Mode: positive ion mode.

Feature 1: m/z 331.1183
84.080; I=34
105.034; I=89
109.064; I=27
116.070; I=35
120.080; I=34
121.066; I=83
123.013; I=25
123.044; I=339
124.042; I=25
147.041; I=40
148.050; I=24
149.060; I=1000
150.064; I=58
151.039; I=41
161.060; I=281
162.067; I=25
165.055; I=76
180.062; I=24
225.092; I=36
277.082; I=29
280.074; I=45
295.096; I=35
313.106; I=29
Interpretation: Likely formula C18H18O6 ([M+H]+, ion C18H19O6+). Class: Furanoid lignans. (p = 0.96). Retention 197 s.
Peaks: 105.034 C7H5O+; 123.044 C7H7O2+; 149.060 C9H9O2+; 151.039 C8H7O3+; 161.060 C10H9O2+; 165.055 C9H9O3+
Ranked candidates for C18H18O6 [M+H]+: 3,4-bis[(3,4-dihydroxyphenyl)methyl]oxolan-2-one, O=C1OCC(Cc2ccc(O)c(O)c2)C1Cc1ccc(O)c(O)c1, p=0.13; O=C1OCC(Cc2cc(O)cc(O)c2)C1Cc1cc(O)cc(O)c1 (in silico), p=0.06; other, p=0.81

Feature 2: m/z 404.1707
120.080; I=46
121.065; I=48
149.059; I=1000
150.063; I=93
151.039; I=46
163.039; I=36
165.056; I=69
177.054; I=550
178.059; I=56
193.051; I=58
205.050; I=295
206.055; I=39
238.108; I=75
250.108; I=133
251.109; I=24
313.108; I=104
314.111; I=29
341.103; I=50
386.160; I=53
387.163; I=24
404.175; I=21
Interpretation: Ion formula C21H26NO7+; adduct and structure open. (p = 0.99). Retention 204 s.
Peaks: 120.080 C8H10N+; 121.065 C8H9O+; 149.059 C9H9O2+; 151.039 C8H7O3+; 177.054 C10H9O3+; 205.050 C11H9O4+; 313.108 C21H15NO2+•; 386.160 C21H24NO6+

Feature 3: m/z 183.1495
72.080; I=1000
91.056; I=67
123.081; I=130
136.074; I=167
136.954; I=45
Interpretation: Likely formula C10H18N2O ([M+H]+, ion C10H19N2O+). (p = 0.90). Retention 220 s.
Peaks: 72.080 C4H10N+; 123.081 C8H11O+

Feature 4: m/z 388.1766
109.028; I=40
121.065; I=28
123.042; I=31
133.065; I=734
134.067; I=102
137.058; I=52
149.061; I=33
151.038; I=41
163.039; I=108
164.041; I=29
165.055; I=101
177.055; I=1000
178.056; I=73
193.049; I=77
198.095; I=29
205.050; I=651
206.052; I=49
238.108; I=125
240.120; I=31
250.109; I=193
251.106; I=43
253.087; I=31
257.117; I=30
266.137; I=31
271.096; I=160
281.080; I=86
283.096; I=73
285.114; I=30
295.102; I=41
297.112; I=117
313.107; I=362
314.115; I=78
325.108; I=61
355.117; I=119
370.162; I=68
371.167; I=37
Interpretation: Ion formula C21H26NO6+; adduct and structure open. (p = 0.96). Retention 234 s.
Peaks: 109.028 C6H5O2+; 133.065 C9H9O+; 151.038 C8H7O3+; 163.039 C9H7O3+; 165.055 C9H9O3+; 177.055 C10H9O3+; 193.049 C10H9O4+; 205.050 C11H9O4+; 238.108 C12H16NO4+; 251.106 C17H15O2+; 271.096 C16H15O4+; 283.096 C17H15O4+; 297.112 C18H17O4+; 313.107 C18H17O5+

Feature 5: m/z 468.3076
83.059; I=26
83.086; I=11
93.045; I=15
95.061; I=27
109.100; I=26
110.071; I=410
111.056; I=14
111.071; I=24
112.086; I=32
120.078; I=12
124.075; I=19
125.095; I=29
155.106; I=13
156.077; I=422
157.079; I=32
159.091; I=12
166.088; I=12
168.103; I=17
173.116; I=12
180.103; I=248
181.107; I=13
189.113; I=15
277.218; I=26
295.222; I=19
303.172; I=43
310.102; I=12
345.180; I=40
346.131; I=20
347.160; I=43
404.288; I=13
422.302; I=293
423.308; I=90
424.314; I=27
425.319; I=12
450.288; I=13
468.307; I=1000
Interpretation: Likely formula C24H41N3O6 ([M+H]+, ion C24H42N3O6+). (p = 0.93). Retention 243 s.
Peaks: 95.061 C5H7N2+; 109.100 C8H13+; 110.071 C5H8N3+; 112.086 C5H10N3+; 124.075 C7H10NO+; 125.095 C8H13O+; 156.077 C6H10N3O2+; 180.103 C10H14NO2+; 295.222 C13H31N2O5+; 422.302 C23H40N3O4+; 424.314 C23H42N3O4+; 468.307 precursor

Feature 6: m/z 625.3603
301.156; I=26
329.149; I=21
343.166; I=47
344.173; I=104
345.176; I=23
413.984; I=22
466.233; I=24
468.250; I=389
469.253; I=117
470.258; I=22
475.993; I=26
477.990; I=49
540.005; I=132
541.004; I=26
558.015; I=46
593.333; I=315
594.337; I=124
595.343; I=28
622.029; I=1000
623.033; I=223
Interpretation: Unassigned. Retention 253 s.

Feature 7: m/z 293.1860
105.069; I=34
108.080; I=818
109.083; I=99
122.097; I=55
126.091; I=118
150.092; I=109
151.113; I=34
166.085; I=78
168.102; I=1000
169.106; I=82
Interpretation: Ion formula C16H25N2O3+; adduct and structure open. (p = 0.98). Retention 255 s.
Peaks: 108.080 C7H10N+; 122.097 C8H12N+; 126.091 C7H12NO+; 150.092 C9H12NO+; 166.085 C9H12NO2+; 168.102 C9H14NO2+

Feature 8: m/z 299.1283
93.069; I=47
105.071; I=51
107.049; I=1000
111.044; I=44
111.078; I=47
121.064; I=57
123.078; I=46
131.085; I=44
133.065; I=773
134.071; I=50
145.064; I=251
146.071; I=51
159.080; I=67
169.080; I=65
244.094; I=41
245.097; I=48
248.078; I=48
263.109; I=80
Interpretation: C18H18O4, [M+H]+: Enterolactone or an isomer (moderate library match). O=C1OCC(Cc2cccc(O)c2)C1Cc1cccc(O)c1. (Lignans, neolignans and related compounds / Furanoid lignans). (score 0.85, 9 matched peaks). Retention 270 s.
Peaks: 105.071 C8H9+; 107.049 C7H7O+; 121.064 C8H9O+; 133.065 C9H9O+; 145.064 C10H9O+; 159.080 C11H11O+

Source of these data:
Sample origin: Homo sapiens
Instrument: maXis
Preparation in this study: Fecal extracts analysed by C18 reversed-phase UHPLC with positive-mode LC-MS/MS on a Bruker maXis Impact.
Time: baseline
Treatment: baseline before ketone supplementation
Material: feces
Method: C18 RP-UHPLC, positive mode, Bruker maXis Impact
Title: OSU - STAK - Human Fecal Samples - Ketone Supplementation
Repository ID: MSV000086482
